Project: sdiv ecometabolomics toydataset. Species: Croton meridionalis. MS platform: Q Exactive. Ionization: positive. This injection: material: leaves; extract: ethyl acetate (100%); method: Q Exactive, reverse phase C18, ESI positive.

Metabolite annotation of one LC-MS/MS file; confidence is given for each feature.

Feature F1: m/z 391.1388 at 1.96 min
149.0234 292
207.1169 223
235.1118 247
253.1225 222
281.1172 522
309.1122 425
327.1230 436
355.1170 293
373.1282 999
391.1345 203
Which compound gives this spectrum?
Ion C20H23O8+, likely [M+H]+ of C20H22O8; structure open. Estimated probability 0.92.
Structure candidates for C20H22O8 [M+H]+, most likely first: O=C(O)C1C(C(=O)O)C2C3CC(C4C5CC(C34)C3C(C(=O)O)C(C(=O)O)C53)C12 (0.10) | something else (0.90)
Assigned peaks: 149.0234 = C8H5O3+ | 207.1169 = C16H15+ | 235.1118 = C17H15O+ | 253.1225 = C17H17O2+ | 281.1172 = C18H17O3+ | 309.1122 = C19H17O4+ | 327.1230 = C19H19O5+ | 373.1282 = C20H21O7+

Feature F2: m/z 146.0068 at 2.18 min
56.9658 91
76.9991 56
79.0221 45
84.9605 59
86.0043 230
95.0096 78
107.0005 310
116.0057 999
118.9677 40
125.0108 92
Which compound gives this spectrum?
No annotation.

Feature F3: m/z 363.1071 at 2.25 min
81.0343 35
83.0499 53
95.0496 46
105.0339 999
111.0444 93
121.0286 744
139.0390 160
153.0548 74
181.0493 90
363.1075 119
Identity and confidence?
Best ion formula, uncertain: C18H19O8+. Estimated probability 0.74.
Structure candidates for C18H18O8 [M+H]+, most likely first: Crotepoxide, CC(=O)OC1C2OC2C2OC2(COC(=O)c2ccccc2)C1OC(C)=O (0.43) | CC(=O)OC1C=CC(=O)OC1C(COC(=O)c1ccccc1)OC(C)=O (0.11) | something else (0.46)
Assigned peaks: 83.0499 = C5H7O+ | 95.0496 = C6H7O+ | 105.0339 = C7H5O+ | 111.0444 = C6H7O2+ | 121.0286 = C7H5O2+ | 139.0390 = C7H7O3+ | 153.0548 = C8H9O3+ | 181.0493 = C9H9O4+ | 363.1075 = C18H19O8+ precursor

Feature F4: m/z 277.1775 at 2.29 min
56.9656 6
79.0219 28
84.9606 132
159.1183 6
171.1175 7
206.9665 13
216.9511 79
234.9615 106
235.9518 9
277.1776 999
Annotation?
Not annotated.

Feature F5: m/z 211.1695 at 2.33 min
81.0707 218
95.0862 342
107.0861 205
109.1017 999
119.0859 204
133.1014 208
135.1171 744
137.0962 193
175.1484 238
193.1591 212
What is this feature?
Composition C13H23O2+; not identified further. Estimated probability 1.00.
Assigned peaks: 81.0707 = C6H9+ | 95.0862 = C7H11+ | 107.0861 = C8H11+ | 109.1017 = C8H13+ | 133.1014 = C10H13+ | 135.1171 = C10H15+ | 137.0962 = C9H13O+ | 175.1484 = C13H19+ | 193.1591 = C13H21O+

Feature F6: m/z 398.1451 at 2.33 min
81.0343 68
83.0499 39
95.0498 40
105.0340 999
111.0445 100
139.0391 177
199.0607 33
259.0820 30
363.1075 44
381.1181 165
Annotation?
Ion C18H24NO9+, likely [M+NH4]+ of C18H20O9; structure open. Likely class: Benzene and substituted derivatives. Estimated probability 0.99.
Structure candidates for C18H20O9 [M+NH4]+, most likely first: CC(=O)OC1C(O)C(O)C2OC2(COC(=O)c2ccccc2)C1OC(C)=O (0.22) | CC(=O)OC1C2OC2C(O)C(O)(COC(=O)c2ccccc2)C1OC(C)=O (in silico) (0.04) | COC(=O)C1OC2OC(C)OC2C(OC(=O)c2ccccc2)C1OC(C)=O (0.03) | something else (0.71)
Assigned peaks: 81.0343 = C5H5O+ | 95.0498 = C6H7O+ | 105.0340 = C7H5O+ | 111.0445 = C6H7O2+ | 139.0391 = C7H7O3+ | 363.1075 = C18H19O8+ | 381.1181 = C18H21O9+

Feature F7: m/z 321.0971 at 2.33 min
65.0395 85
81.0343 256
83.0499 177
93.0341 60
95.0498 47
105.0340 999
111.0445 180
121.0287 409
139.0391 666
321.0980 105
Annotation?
Composition C16H17O7+; not identified further. Estimated probability 1.00.
Structure candidates for C16H16O7 [M+H]+, most likely first: CC(=O)OC1C(O)C2OC2C2OC12COC(=O)c1ccccc1 (0.06) | CC(=O)OC1C2OC2C2OC2(COC(=O)c2ccccc2)C1O (0.04) | something else (0.90)
Assigned peaks: 65.0395 = C5H5+ | 81.0343 = C5H5O+ | 83.0499 = C5H7O+ | 93.0341 = C6H5O+ | 95.0498 = C6H7O+ | 105.0340 = C7H5O+ | 111.0445 = C6H7O2+ | 121.0287 = C7H5O2+ | 139.0391 = C7H7O3+ | 321.0980 = C16H17O7+ precursor

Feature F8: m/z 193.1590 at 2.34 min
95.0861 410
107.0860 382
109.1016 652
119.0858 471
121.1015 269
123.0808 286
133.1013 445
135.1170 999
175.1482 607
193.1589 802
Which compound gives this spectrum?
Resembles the [M+H-2H2O]+ spectrum of 12-Hydroxy lauric acid (O=C(O)CCCCCCCCCCCO, m/z 181.1587); the precursor differs by +C. That gives C13H21O+. The scaffold is a hypothesis. May be an in-source fragment of F5.
Assigned peaks: 95.0861 = C7H11+ | 107.0860 = C8H11+ | 109.1016 = C8H13+ | 119.0858 = C9H11+ | 121.1015 = C9H13+ | 123.0808 = C8H11O+ | 133.1013 = C10H13+ | 135.1170 = C10H15+ | 175.1482 = C13H19+ | 193.1589 = C13H21O+ precursor

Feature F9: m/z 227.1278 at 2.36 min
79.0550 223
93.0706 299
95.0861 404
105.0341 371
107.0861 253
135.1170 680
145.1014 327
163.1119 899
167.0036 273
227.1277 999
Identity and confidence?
Ion C12H19O4+, likely [M+H]+ of C12H18O4; structure open. Estimated probability 0.88.
Assigned peaks: 79.0550 = C6H7+ | 93.0706 = C7H9+ | 95.0861 = C7H11+ | 105.0341 = C7H5O+ | 107.0861 = C8H11+ | 135.1170 = C10H15+ | 145.1014 = C11H13+ | 163.1119 = C11H15O+ | 227.1277 = C12H19O4+ precursor

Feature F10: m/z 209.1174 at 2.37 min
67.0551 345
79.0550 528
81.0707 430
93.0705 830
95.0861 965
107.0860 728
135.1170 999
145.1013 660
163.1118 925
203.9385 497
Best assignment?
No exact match. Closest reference: Dihydroactinidiolide, CC1(C)CCCC2(C)OC(=O)C=C12 ([M+H]+ 181.1223), shifted by +27.9949 (+CO). That gives C12H16O3 ([M+H]+). The scaffold is a hypothesis.
Assigned peaks: 67.0551 = C5H7+ | 79.0550 = C6H7+ | 81.0707 = C6H9+ | 93.0705 = C7H9+ | 95.0861 = C7H11+ | 107.0860 = C8H11+ | 135.1170 = C10H15+ | 145.1013 = C11H13+ | 163.1118 = C11H15O+

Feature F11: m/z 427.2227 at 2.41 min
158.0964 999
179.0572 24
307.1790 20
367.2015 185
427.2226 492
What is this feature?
Level 3: related to the [M+H]+ ion of Vindoline, CCC12C=CCN3CCC4(c5ccc(OC)cc5N(C)C4C(O)(C(=O)OC)C1OC(C)=O)C32, with -CH2O (-30.0106 Da). That gives C24H30N2O5 ([M+H]+).
Assigned peaks: 158.0964 = C11H12N+ | 367.2015 = C22H27N2O3+ | 427.2226 = C24H31N2O5+ precursor

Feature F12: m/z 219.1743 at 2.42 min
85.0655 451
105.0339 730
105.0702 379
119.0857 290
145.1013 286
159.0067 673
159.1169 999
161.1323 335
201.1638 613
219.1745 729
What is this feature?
Composition C15H23O+; not identified further. Estimated probability 1.00.
Assigned peaks: 85.0655 = C5H9O+ | 105.0339 = C7H5O+ | 105.0702 = C8H9+ | 119.0857 = C9H11+ | 145.1013 = C11H13+ | 159.1169 = C12H15+ | 161.1323 = C12H17+ | 201.1638 = C15H21+ | 219.1745 = C15H23O+ precursor
